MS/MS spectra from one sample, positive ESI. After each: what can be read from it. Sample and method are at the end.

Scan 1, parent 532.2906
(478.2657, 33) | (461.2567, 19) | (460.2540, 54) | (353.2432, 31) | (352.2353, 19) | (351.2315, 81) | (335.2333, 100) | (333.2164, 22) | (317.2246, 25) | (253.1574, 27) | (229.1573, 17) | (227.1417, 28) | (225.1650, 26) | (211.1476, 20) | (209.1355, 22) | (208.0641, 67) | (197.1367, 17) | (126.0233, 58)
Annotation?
Ion formula C26H46NO8S+; adduct and structure open. Likely class: Steroids and steroid derivatives. Retention 3.9 min.
Assigned peaks: 478.2657: C26H40NO5S+ (loss of 3 H2O) | 460.2540: C26H38NO4S+ (loss of H8O4) | 351.2315: C24H31O2+ | 317.2246: C24H29+ | 253.1574: C18H21O+ | 229.1573: C16H21O+ | 227.1417: C16H19O+ | 211.1476: C16H19+ | 209.1355: C13H21S+ | 208.0641: C7H14NO4S+ | 197.1367: C12H21S+ | 126.0233: C2H8NO3S+

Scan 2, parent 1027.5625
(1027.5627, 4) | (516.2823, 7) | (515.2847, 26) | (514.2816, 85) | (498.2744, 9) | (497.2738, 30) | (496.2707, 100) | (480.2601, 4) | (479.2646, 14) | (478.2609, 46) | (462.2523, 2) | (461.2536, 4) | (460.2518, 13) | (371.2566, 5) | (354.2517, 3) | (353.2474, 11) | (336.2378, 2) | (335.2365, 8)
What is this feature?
Ion formula C52H87N2O14S2+; adduct and structure open. Likely class: Steroids and steroid derivatives. Retention 4.0 min.

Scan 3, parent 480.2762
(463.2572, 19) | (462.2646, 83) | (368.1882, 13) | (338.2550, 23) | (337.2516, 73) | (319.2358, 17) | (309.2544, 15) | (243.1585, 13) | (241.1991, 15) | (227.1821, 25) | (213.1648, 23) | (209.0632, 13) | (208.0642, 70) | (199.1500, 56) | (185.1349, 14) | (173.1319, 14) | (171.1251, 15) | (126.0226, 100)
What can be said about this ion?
Ion formula C26H42NO5S+; adduct and structure open. Likely class: Steroids and steroid derivatives. Retention 3.9 min.
Assigned peaks: 463.2572: C26H39O5S+ (loss of NH3) | 462.2646: C26H40NO4S+ (loss of H2O) | 368.1882: C19H30NO4S+ | 337.2516: C24H33O+ | 243.1585: C13H23O4+ | 241.1991: C15H29S+ | 213.1648: C16H21+ | 209.0632: C11H13O2S+ | 208.0642: C7H14NO4S+ | 173.1319: C13H17+ | 126.0226: C2H8NO3S+

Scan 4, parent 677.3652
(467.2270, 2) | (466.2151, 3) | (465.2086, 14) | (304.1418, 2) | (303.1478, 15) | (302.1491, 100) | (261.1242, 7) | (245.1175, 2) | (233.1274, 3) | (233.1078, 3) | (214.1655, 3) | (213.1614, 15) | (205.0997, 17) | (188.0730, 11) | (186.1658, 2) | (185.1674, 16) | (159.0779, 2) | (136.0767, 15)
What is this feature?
Likely formula C36H48N6O7 ([M+H]+, ion C36H49N6O7+). Likely class: Polypeptides. Retention 3.8 min.
Structure candidates for C36H48N6O7 [M+H]+, most likely first: CCC(C)C(N)C(=O)NC(C(=O)NC(Cc1ccc(O)cc1)C(=O)N1CCCC1C(=O)NC(Cc1c[nH]c2ccccc12)C(=O)O)C(C)C, p=20% | CCC(C)C(NC(=O)C(N)C(C)C)C(=O)NC(Cc1ccc(O)cc1)C(=O)N1CCCC1C(=O)NC(Cc1c[nH]c2ccccc12)C(=O)O (in silico), p=13% | something else, p=67%
Assigned peaks: 465.2086: C20H29N6O7+ | 261.1242: C14H17N2O3+ | 213.1614: C11H21N2O2+ | 188.0730: C11H10NO2+ | 185.1674: C10H21N2O+ | 136.0767: C8H10NO+

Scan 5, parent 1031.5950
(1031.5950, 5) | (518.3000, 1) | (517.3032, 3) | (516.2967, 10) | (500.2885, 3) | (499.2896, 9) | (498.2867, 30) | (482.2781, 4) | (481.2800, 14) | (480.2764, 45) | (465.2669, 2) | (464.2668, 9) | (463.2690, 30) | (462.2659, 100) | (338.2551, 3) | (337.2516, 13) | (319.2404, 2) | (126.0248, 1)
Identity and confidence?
Ion formula C52H91N2O14S2+; adduct and structure open. Likely class: Steroids and steroid derivatives. Retention 4.3 min.
Structure candidates for C26H45NO7S [2M+H]+, most likely first: Taurocholic acid, CC(CCC(=O)NCCS(=O)(=O)O)C1CCC2C3C(O)CC4CC(O)CCC4(C)C3CC(O)C12C, p=30% | CC1CC(O)CC2CC(O)C3C(CC(O)C4(C)C(C(C)CCC(=O)NCCS(=O)(=O)O)CCC34)C12, p=3% | something else, p=67%

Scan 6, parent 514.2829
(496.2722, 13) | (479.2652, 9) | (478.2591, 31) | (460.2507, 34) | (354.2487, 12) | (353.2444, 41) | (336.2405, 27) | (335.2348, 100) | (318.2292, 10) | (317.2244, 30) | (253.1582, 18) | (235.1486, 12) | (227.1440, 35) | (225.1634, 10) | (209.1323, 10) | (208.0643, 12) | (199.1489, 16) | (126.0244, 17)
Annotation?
Ion formula C26H44NO7S+; adduct and structure open. Likely class: Steroids and steroid derivatives. Retention 3.9 min.
Assigned peaks: 496.2722: C26H42NO6S+ (loss of H2O) | 478.2591: C26H40NO5S+ (loss of 2 H2O) | 460.2507: C26H38NO4S+ (loss of 3 H2O) | 353.2444: C24H33O2+ | 335.2348: C24H31O+ | 317.2244: C24H29+ | 253.1582: C18H21O+ | 235.1486: C18H19+ | 227.1440: C16H19O+ | 225.1634: C17H21+ | 209.1323: C16H17+ | 208.0643: C7H14NO4S+ | 199.1489: C15H19+

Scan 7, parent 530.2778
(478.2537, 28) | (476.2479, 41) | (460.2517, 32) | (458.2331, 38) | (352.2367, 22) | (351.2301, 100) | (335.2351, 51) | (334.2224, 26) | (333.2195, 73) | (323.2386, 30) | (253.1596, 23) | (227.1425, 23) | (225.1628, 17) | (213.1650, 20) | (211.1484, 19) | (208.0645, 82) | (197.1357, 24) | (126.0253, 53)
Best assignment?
Ion formula C26H44NO8S+; adduct and structure open. Likely class: Steroids and steroid derivatives. Retention 3.9 min.
Structure candidates for C26H43NO8S [M+H]+, most likely first: CC(C=CC(=O)NCCS(=O)(=O)O)C1CCC2C3C(O)C(O)C4CC(O)CCC4(C)C3CC(O)C12C, p=12% | CC(CCC(=O)NCCS(=O)(=O)O)C1CCC2C3C(OO)C=C4CC(O)CCC4(C)C3CC(O)C12C (in silico), p=3% | something else, p=85%
Assigned peaks: 476.2479: C26H38NO5S+ (loss of 3 H2O) | 458.2331: C26H36NO4S+ (loss of H8O4) | 352.2367: C16H34NO7+ | 351.2301: C24H31O2+ | 335.2351: C24H31O+ | 333.2195: C24H29O+ | 253.1596: C18H21O+ | 227.1425: C16H19O+ | 225.1628: C17H21+ | 213.1650: C16H21+ | 211.1484: C16H19+ | 208.0645: C7H14NO4S+ | 197.1357: C12H21S+

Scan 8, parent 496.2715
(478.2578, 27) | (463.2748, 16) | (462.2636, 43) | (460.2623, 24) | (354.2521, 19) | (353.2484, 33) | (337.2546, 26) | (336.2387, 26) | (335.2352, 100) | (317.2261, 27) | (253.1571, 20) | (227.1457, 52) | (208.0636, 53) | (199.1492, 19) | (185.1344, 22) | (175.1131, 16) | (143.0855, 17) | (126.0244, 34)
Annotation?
Ion formula C26H42NO6S+; adduct and structure open. Likely class: Steroids and steroid derivatives. Retention 4.0 min.
Assigned peaks: 478.2578: C26H40NO5S+ (loss of H2O) | 335.2352: C24H31O+ | 317.2261: C24H29+ | 253.1571: C18H21O+ | 208.0636: C7H14NO4S+ | 199.1492: C15H19+ | 175.1131: C12H15O+ | 143.0855: C11H11+

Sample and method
Source given for the study: animalia
Mass spectrometer: maXis
Preparation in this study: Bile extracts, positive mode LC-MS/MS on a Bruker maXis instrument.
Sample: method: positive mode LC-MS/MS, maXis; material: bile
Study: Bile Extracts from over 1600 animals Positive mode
